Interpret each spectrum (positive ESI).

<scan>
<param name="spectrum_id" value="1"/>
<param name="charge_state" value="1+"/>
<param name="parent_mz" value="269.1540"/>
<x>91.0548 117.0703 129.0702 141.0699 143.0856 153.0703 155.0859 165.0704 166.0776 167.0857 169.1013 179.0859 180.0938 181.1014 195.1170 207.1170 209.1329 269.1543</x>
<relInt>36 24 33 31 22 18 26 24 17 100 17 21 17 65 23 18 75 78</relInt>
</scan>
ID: Composition C18H21O2+; not identified further. Estimated probability 1.00. Elutes at 352 s.
Annotated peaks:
- 269.1543 = C18H21O2+ precursor
- 209.1329 = C16H17+
- 207.1170 = C16H15+
- 195.1170 = C15H15+
- 181.1014 = C14H13+
- 180.0938 = C14H12+•
- 179.0859 = C14H11+
- 169.1013 = C13H13+
- 167.0857 = C13H11+
- 166.0776 = C13H10+•
- 165.0704 = C13H9+
- 155.0859 = C12H11+
- 153.0703 = C12H9+
- 143.0856 = C11H11+
- 141.0699 = C11H9+
- 129.0702 = C10H9+
- 117.0703 = C9H9+
- 91.0548 = C7H7+

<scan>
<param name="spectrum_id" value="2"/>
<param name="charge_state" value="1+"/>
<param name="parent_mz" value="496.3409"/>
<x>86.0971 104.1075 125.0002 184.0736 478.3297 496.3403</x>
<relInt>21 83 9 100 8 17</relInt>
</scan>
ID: lysophosphatidylcholine; LPC 16:0; C24H50NO7P; [M+H]+. Elutes at 346 s.
Annotated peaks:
- 496.3403 = C24H51NO7P+ precursor
- 478.3297 = C24H49NO6P+
- 184.0736 = C5H15NO4P+
- 125.0002 = C2H6O4P+
- 104.1075 = C5H14NO+
- 86.0971 = C5H12N+

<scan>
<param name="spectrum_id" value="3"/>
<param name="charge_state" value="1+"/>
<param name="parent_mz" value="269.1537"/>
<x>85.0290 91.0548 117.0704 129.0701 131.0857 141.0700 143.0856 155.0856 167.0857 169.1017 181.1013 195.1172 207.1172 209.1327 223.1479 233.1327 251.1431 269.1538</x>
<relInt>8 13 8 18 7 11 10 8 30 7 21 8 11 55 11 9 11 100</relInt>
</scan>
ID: Composition C18H21O2+; not identified further. Estimated probability 1.00. Elutes at 326 s.
Annotated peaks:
- 269.1538 = C18H21O2+ precursor
- 251.1431 = C18H19O+
- 233.1327 = C18H17+
- 209.1327 = C16H17+
- 207.1172 = C16H15+
- 195.1172 = C15H15+
- 181.1013 = C14H13+
- 169.1017 = C13H13+
- 167.0857 = C13H11+
- 155.0856 = C12H11+
- 143.0856 = C11H11+
- 141.0700 = C11H9+
- 131.0857 = C10H11+
- 129.0701 = C10H9+
- 117.0704 = C9H9+
- 91.0548 = C7H7+
- 85.0290 = C4H5O2+

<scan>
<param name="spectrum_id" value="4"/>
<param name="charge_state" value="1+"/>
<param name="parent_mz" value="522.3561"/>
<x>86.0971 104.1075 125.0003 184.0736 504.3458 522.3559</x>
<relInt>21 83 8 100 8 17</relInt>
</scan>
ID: Lipid: LPC 18:1 (C26H52NO7P, [M+H]+). Elutes at 357 s.
Annotated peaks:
- 522.3559 = C26H53NO7P+ precursor
- 504.3458 = C26H51NO6P+
- 184.0736 = C5H15NO4P+
- 125.0003 = C2H6O4P+
- 104.1075 = C5H14NO+
- 86.0971 = C5H12N+

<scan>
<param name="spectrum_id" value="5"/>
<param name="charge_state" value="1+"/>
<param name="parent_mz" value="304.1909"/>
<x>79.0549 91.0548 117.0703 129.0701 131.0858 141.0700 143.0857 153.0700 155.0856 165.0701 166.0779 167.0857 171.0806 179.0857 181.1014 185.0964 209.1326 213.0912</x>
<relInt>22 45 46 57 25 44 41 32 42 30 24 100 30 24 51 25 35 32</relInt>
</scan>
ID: Ion C18H26NO3+, likely [M+NH4]+ of C18H22O3; structure open. Estimated probability 0.97. Elutes at 310 s.
Annotated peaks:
- 209.1326 = C16H17+
- 185.0964 = C13H13O+
- 171.0806 = C12H11O+
- 167.0857 = C13H11+
- 166.0779 = C13H10+•
- 165.0701 = C13H9+
- 155.0856 = C12H11+
- 153.0700 = C12H9+
- 143.0857 = C11H11+
- 141.0700 = C11H9+
- 131.0858 = C10H11+
- 129.0701 = C10H9+
- 117.0703 = C9H9+
- 91.0548 = C7H7+
- 79.0549 = C6H7+

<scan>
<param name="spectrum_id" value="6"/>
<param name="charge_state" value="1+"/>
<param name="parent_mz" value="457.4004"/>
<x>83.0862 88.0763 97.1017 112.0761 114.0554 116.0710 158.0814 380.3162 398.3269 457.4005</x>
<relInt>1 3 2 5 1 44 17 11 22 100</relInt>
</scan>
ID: Composition C26H53N2O4+; not identified further. Estimated probability 0.99. Elutes at 299 s.
Annotated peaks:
- 457.4005 = C26H53N2O4+ precursor
- 398.3269 = C23H44NO4+
- 380.3162 = C23H42NO3+
- 158.0814 = C7H12NO3+
- 116.0710 = C5H10NO2+
- 112.0761 = C6H10NO+
- 88.0763 = C4H10NO+

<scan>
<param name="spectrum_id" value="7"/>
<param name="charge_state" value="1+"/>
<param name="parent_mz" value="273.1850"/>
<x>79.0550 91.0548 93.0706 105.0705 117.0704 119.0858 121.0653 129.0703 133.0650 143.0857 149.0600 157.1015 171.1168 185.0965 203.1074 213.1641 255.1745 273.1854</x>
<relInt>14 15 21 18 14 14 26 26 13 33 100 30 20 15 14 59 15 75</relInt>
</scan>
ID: Composition C18H25O2+; not identified further. Estimated probability 0.99. Elutes at 296 s.
Annotated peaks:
- 273.1854 = C18H25O2+ precursor
- 255.1745 = C18H23O+
- 213.1641 = C16H21+
- 203.1074 = C13H15O2+
- 185.0965 = C13H13O+
- 171.1168 = C13H15+
- 157.1015 = C12H13+
- 149.0600 = C9H9O2+
- 143.0857 = C11H11+
- 133.0650 = C9H9O+
- 129.0703 = C10H9+
- 121.0653 = C8H9O+
- 119.0858 = C9H11+
- 117.0704 = C9H9+
- 105.0705 = C8H9+
- 93.0706 = C7H9+
- 91.0548 = C7H7+
- 79.0550 = C6H7+

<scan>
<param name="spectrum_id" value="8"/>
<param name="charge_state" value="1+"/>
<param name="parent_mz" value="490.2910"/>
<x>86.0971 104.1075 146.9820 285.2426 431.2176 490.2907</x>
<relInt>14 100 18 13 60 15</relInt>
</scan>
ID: LPC 14:0, C22H46NO7P, [M+Na]+ (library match). Compound class: lysophosphatidylcholine. Elutes at 309 s.
Annotated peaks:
- 490.2907 = C22H46NNaO7P+ precursor
- 431.2176 = C19H37NaO7P+
- 285.2426 = C17H33O3+
- 146.9820 = C2H5NaO4P+
- 104.1075 = C5H14NO+
- 86.0971 = C5H12N+

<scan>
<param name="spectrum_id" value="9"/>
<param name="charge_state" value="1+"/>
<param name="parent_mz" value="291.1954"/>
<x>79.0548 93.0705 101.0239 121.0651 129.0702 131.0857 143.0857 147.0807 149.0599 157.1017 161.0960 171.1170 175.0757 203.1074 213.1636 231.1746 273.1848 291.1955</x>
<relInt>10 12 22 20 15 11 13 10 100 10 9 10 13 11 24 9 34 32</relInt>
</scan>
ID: Composition C18H27O3+; not identified further. Estimated probability 1.00. Elutes at 295 s.
Annotated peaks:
- 291.1955 = C18H27O3+ precursor
- 231.1746 = C16H23O+
- 203.1074 = C13H15O2+
- 175.0757 = C11H11O2+
- 171.1170 = C13H15+
- 161.0960 = C11H13O+
- 157.1017 = C12H13+
- 149.0599 = C9H9O2+
- 147.0807 = C10H11O+
- 143.0857 = C11H11+
- 131.0857 = C10H11+
- 129.0702 = C10H9+
- 121.0651 = C8H9O+
- 101.0239 = C4H5O3+
- 93.0705 = C7H9+
- 79.0548 = C6H7+

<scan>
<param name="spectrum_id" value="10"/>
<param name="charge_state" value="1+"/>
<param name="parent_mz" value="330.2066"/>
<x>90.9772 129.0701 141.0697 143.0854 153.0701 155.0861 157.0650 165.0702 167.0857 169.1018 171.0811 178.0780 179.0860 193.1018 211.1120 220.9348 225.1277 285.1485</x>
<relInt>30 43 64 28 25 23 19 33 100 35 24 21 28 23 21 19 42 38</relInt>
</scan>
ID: Composition C20H28NO3+; not identified further. Estimated probability 0.99. Elutes at 312 s.
Annotated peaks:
- 225.1277 = C16H17O+
- 211.1120 = C15H15O+
- 179.0860 = C14H11+
- 178.0780 = C14H10+•
- 171.0811 = C12H11O+
- 169.1018 = C13H13+
- 167.0857 = C13H11+
- 165.0702 = C13H9+
- 157.0650 = C11H9O+
- 155.0861 = C12H11+
- 153.0701 = C12H9+
- 143.0854 = C11H11+
- 141.0697 = C11H9+
- 129.0701 = C10H9+

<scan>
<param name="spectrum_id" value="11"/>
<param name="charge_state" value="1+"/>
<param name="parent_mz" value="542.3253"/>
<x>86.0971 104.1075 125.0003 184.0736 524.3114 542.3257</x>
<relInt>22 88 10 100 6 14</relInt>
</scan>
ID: Level 3: LPC 20:5 | C28H48NO7P | [M+H]+. Elutes at 314 s.
Annotated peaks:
- 542.3257 = C28H49NO7P+ precursor
- 184.0736 = C5H15NO4P+
- 125.0003 = C2H6O4P+
- 104.1075 = C5H14NO+
- 86.0971 = C5H12N+

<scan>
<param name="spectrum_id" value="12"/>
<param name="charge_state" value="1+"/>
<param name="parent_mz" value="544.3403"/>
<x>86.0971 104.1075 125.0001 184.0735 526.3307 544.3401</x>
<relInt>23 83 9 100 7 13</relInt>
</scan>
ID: Fragments are those of a lysophosphatidylcholine. Mass fits LPC 20:4, C28H50NO7P, as [M+H]+. Elutes at 332 s.
Annotated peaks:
- 544.3401 = C28H51NO7P+ precursor
- 526.3307 = C28H49NO6P+
- 184.0735 = C5H15NO4P+
- 125.0001 = C2H6O4P+
- 104.1075 = C5H14NO+
- 86.0971 = C5H12N+

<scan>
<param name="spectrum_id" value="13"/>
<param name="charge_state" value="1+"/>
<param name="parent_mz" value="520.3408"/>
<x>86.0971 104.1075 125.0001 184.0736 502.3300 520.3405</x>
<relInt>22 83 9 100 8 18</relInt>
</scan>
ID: Fragments are those of a lysophosphatidylcholine. Mass fits LPC 18:2, C26H50NO7P, as [M+H]+. Elutes at 331 s.
Annotated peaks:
- 520.3405 = C26H51NO7P+ precursor
- 502.3300 = C26H49NO6P+
- 184.0736 = C5H15NO4P+
- 125.0001 = C2H6O4P+
- 104.1075 = C5H14NO+
- 86.0971 = C5H12N+

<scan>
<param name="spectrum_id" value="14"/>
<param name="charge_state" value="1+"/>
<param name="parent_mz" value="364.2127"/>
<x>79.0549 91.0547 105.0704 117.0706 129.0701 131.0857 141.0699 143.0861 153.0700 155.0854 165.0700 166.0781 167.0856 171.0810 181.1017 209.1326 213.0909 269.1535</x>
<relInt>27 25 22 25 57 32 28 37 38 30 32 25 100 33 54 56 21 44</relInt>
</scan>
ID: Ion C20H30NO5+, likely [M+NH4]+ of C20H26O5; structure open. Likely class: Fatty Acyls. Estimated probability 0.95. Elutes at 307 s.
Annotated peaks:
- 181.1017 = C14H13+
- 171.0810 = C12H11O+
- 167.0856 = C13H11+
- 166.0781 = C13H10+•
- 165.0700 = C13H9+
- 155.0854 = C12H11+
- 153.0700 = C12H9+
- 143.0861 = C11H11+
- 141.0699 = C11H9+
- 131.0857 = C10H11+
- 129.0701 = C10H9+
- 117.0706 = C9H9+
- 105.0704 = C8H9+
- 91.0547 = C7H7+
- 79.0549 = C6H7+

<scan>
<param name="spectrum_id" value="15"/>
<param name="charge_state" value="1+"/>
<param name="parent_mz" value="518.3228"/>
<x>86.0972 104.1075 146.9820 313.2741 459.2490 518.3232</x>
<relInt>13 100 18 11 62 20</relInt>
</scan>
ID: [M+Na]+ of LPC 16:0, C24H50NO7P; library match, given at the level the spectrum supports. (lysophosphatidylcholine). Elutes at 346 s.
Annotated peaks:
- 518.3232 = C24H50NNaO7P+ precursor
- 459.2490 = C21H41NaO7P+
- 313.2741 = C19H37O3+
- 146.9820 = C2H5NaO4P+
- 104.1075 = C5H14NO+
- 86.0972 = C5H12N+

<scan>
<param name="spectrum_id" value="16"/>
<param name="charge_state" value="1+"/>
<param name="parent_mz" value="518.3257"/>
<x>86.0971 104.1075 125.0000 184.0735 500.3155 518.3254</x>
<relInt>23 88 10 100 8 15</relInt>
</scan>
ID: Lipid: LPC 18:3 (C26H48NO7P, [M+H]+). Elutes at 316 s.
Annotated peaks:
- 518.3254 = C26H49NO7P+ precursor
- 500.3155 = C26H47NO6P+
- 184.0735 = C5H15NO4P+
- 125.0000 = C2H6O4P+
- 104.1075 = C5H14NO+
- 86.0971 = C5H12N+

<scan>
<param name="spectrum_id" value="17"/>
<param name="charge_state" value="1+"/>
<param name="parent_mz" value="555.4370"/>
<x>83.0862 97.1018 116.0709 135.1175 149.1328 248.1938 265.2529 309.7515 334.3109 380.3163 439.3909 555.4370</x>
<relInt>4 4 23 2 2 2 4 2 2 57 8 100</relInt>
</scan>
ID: Composition C31H59N2O6+; not identified further. Likely class: Carboxylic acids and derivatives. Estimated probability 0.93. Elutes at 313 s.
Annotated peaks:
- 555.4370 = C31H59N2O6+ precursor
- 439.3909 = C26H51N2O3+
- 380.3163 = C23H42NO3+
- 265.2529 = C18H33O+
- 135.1175 = C10H15+
- 116.0709 = C5H10NO2+
- 97.1018 = C7H13+
- 83.0862 = C6H11+

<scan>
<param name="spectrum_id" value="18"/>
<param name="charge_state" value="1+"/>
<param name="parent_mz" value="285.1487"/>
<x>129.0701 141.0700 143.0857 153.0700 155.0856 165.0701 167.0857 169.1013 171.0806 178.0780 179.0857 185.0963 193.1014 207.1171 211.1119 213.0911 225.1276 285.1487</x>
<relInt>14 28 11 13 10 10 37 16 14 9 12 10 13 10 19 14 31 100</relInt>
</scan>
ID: Composition C18H21O3+; not identified further. Estimated probability 0.97. Elutes at 312 s.
Annotated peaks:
- 285.1487 = C18H21O3+ precursor
- 225.1276 = C16H17O+
- 213.0911 = C14H13O2+
- 211.1119 = C15H15O+
- 207.1171 = C16H15+
- 193.1014 = C15H13+
- 185.0963 = C13H13O+
- 179.0857 = C14H11+
- 178.0780 = C14H10+•
- 171.0806 = C12H11O+
- 169.1013 = C13H13+
- 167.0857 = C13H11+
- 165.0701 = C13H9+
- 155.0856 = C12H11+
- 153.0700 = C12H9+
- 143.0857 = C11H11+
- 141.0700 = C11H9+
- 129.0701 = C10H9+

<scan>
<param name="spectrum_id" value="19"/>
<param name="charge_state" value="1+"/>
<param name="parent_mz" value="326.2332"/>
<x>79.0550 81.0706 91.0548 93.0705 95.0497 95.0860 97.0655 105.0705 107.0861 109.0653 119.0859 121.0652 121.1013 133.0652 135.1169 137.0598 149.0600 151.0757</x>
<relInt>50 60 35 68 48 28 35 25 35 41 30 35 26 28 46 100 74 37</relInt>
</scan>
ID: Composition C18H32NO4+; not identified further. Estimated probability 0.99. Elutes at 324 s.
Annotated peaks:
- 151.0757 = C9H11O2+
- 149.0600 = C9H9O2+
- 137.0598 = C8H9O2+
- 135.1169 = C10H15+
- 133.0652 = C9H9O+
- 121.1013 = C9H13+
- 121.0652 = C8H9O+
- 119.0859 = C9H11+
- 109.0653 = C7H9O+
- 107.0861 = C8H11+
- 105.0705 = C8H9+
- 97.0655 = C6H9O+
- 95.0860 = C7H11+
- 95.0497 = C6H7O+
- 93.0705 = C7H9+
- 91.0548 = C7H7+
- 81.0706 = C6H9+
- 79.0550 = C6H7+

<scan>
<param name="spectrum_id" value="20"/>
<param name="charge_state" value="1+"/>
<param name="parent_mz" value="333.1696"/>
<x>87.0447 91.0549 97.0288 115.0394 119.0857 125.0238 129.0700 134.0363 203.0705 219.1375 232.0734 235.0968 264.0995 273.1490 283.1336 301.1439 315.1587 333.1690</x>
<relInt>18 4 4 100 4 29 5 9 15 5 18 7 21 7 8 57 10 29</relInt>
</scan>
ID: Composition C19H25O5+; not identified further. Estimated probability 0.93. Elutes at 299 s.
Annotated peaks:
- 333.1690 = C19H25O5+ precursor
- 301.1439 = C18H21O4+
- 283.1336 = C18H19O3+
- 273.1490 = C17H21O3+
- 264.0995 = C14H16O5+•
- 235.0968 = C13H15O4+
- 232.0734 = C13H12O4+•
- 203.0705 = C12H11O3+
- 129.0700 = C10H9+
- 125.0238 = C6H5O3+
- 115.0394 = C5H7O3+
- 91.0549 = C7H7+
- 87.0447 = C4H7O2+

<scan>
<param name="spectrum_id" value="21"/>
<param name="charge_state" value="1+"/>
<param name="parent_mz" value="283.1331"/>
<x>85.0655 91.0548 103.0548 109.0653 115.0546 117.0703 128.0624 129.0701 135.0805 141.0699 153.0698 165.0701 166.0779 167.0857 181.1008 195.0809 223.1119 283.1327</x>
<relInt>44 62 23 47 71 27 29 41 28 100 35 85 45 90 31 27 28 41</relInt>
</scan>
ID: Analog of trenbolone acetate (CC(=O)OC1CCC2C3CCC4=CC(=O)CCC4=C3C=CC12C); mass difference -30.0470, -C2H6. Ion C18H19O3+, neutral C18H18O3. The formula is firmer than the structure. Elutes at 319 s.
Annotated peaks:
- 283.1327 = C18H19O3+ precursor
- 223.1119 = C16H15O+
- 195.0809 = C14H11O+
- 167.0857 = C13H11+
- 166.0779 = C13H10+•
- 165.0701 = C13H9+
- 153.0698 = C12H9+
- 141.0699 = C11H9+
- 129.0701 = C10H9+
- 128.0624 = C10H8+•
- 117.0703 = C9H9+
- 115.0546 = C9H7+
- 103.0548 = C8H7+
- 91.0548 = C7H7+

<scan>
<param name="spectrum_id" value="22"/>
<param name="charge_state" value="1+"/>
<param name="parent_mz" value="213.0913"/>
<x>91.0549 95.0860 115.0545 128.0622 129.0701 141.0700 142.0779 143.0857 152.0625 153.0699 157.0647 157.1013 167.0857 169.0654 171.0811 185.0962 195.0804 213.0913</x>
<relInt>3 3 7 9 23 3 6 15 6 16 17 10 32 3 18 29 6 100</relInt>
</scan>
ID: Composition C14H13O2+; not identified further. Estimated probability 1.00. Elutes at 310 s.
Annotated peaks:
- 213.0913 = C14H13O2+ precursor
- 185.0962 = C13H13O+
- 171.0811 = C12H11O+
- 169.0654 = C12H9O+
- 167.0857 = C13H11+
- 157.1013 = C12H13+
- 157.0647 = C11H9O+
- 153.0699 = C12H9+
- 152.0625 = C12H8+•
- 143.0857 = C11H11+
- 142.0779 = C11H10+•
- 141.0700 = C11H9+
- 129.0701 = C10H9+
- 128.0622 = C10H8+•
- 115.0545 = C9H7+
- 91.0549 = C7H7+

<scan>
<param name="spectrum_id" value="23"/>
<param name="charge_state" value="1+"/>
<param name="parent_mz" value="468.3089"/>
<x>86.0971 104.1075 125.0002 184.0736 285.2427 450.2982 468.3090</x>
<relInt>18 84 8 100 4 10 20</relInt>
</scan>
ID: lysophosphatidylcholine; LPC 14:0; C22H46NO7P; [M+H]+. Elutes at 310 s.
Annotated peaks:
- 468.3090 = C22H47NO7P+ precursor
- 450.2982 = C22H45NO6P+
- 184.0736 = C5H15NO4P+
- 125.0002 = C2H6O4P+
- 104.1075 = C5H14NO+
- 86.0971 = C5H12N+

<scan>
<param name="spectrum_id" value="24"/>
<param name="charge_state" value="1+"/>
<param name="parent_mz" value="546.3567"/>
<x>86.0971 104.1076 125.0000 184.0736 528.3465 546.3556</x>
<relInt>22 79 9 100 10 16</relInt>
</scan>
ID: Level 3: LPC 20:3 | C28H52NO7P | [M+H]+. Elutes at 347 s.
Annotated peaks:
- 546.3556 = C28H53NO7P+ precursor
- 528.3465 = C28H51NO6P+
- 184.0736 = C5H15NO4P+
- 125.0000 = C2H6O4P+
- 104.1076 = C5H14NO+
- 86.0971 = C5H12N+

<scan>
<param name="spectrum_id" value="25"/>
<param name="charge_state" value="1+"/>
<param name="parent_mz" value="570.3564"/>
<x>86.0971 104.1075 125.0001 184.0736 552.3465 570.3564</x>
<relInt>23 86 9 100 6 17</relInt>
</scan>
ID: lysophosphatidylcholine; LPC 22:5; C30H52NO7P; [M+H]+. Elutes at 342 s.
Annotated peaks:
- 570.3564 = C30H53NO7P+ precursor
- 552.3465 = C30H51NO6P+
- 184.0736 = C5H15NO4P+
- 125.0001 = C2H6O4P+
- 104.1075 = C5H14NO+
- 86.0971 = C5H12N+

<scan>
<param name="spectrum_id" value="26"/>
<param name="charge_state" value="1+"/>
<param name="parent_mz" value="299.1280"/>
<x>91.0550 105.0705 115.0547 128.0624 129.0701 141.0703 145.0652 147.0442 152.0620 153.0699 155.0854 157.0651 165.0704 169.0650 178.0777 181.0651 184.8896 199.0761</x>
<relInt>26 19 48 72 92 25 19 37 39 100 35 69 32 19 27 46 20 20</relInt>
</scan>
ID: Composition C18H19O4+; not identified further. Estimated probability 0.99. Elutes at 307 s.
Annotated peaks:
- 199.0761 = C13H11O2+
- 181.0651 = C13H9O+
- 178.0777 = C14H10+•
- 169.0650 = C12H9O+
- 165.0704 = C13H9+
- 157.0651 = C11H9O+
- 155.0854 = C12H11+
- 153.0699 = C12H9+
- 152.0620 = C12H8+•
- 147.0442 = C9H7O2+
- 145.0652 = C10H9O+
- 141.0703 = C11H9+
- 129.0701 = C10H9+
- 128.0624 = C10H8+•
- 115.0547 = C9H7+
- 105.0705 = C8H9+
- 91.0550 = C7H7+

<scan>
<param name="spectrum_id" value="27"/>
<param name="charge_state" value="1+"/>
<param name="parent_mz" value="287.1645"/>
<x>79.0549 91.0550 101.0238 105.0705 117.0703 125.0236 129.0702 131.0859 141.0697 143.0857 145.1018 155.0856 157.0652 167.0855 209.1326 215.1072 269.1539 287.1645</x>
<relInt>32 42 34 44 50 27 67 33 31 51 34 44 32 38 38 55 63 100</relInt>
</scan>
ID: Composition C18H23O3+; not identified further. Estimated probability 0.98. Elutes at 325 s.
Annotated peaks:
- 287.1645 = C18H23O3+ precursor
- 269.1539 = C18H21O2+
- 215.1072 = C14H15O2+
- 209.1326 = C16H17+
- 167.0855 = C13H11+
- 157.0652 = C11H9O+
- 155.0856 = C12H11+
- 145.1018 = C11H13+
- 143.0857 = C11H11+
- 141.0697 = C11H9+
- 131.0859 = C10H11+
- 129.0702 = C10H9+
- 125.0236 = C6H5O3+
- 117.0703 = C9H9+
- 105.0705 = C8H9+
- 101.0238 = C4H5O3+
- 91.0550 = C7H7+
- 79.0549 = C6H7+
Chance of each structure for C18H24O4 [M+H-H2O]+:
- 0.06 Latanoprost intermediate, O=C1CC2C(CC(O)C2CCC(O)CCc2ccccc2)O1
- 0.94 not listed

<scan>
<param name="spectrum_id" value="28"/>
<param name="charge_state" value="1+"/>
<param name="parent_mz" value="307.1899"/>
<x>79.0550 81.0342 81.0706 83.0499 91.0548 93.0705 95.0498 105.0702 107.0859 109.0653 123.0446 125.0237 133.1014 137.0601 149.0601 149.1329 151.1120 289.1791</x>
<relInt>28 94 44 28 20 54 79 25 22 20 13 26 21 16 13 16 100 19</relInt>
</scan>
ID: Composition C18H27O4+; not identified further. Another ion of the same compound would help confirm this. Estimated probability 0.96. Elutes at 306 s.
Annotated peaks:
- 151.1120 = C10H15O+
- 149.1329 = C11H17+
- 149.0601 = C9H9O2+
- 137.0601 = C8H9O2+
- 133.1014 = C10H13+
- 125.0237 = C6H5O3+
- 123.0446 = C7H7O2+
- 109.0653 = C7H9O+
- 107.0859 = C8H11+
- 105.0702 = C8H9+
- 95.0498 = C6H7O+
- 93.0705 = C7H9+
- 91.0548 = C7H7+
- 83.0499 = C5H7O+
- 81.0706 = C6H9+
- 81.0342 = C5H5O+
- 79.0550 = C6H7+

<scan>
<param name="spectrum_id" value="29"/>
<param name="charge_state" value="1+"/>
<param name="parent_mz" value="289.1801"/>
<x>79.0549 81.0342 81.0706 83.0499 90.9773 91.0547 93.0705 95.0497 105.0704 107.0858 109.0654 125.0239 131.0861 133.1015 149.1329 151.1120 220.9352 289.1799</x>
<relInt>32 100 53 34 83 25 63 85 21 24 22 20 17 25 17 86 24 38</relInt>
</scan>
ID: Composition C18H25O3+; not identified further. Estimated probability 0.99. Co-elutes with scan 28, which gives this ion as a fragment: possibly formed in the source. Elutes at 307 s.
Annotated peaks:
- 289.1799 = C18H25O3+ precursor
- 151.1120 = C10H15O+
- 149.1329 = C11H17+
- 133.1015 = C10H13+
- 131.0861 = C10H11+
- 125.0239 = C6H5O3+
- 109.0654 = C7H9O+
- 107.0858 = C8H11+
- 105.0704 = C8H9+
- 95.0497 = C6H7O+
- 93.0705 = C7H9+
- 91.0547 = C7H7+
- 83.0499 = C5H7O+
- 81.0706 = C6H9+
- 81.0342 = C5H5O+
- 79.0549 = C6H7+

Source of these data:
Organism or sample type: Stachytarpheta cayennensis
Acquired on: Q Exactive
Latitude and longitude as deposited: 21.64 N, 158.07 W
Method: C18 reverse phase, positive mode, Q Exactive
Material: plant
Extract: methanol-water (4:1)
Data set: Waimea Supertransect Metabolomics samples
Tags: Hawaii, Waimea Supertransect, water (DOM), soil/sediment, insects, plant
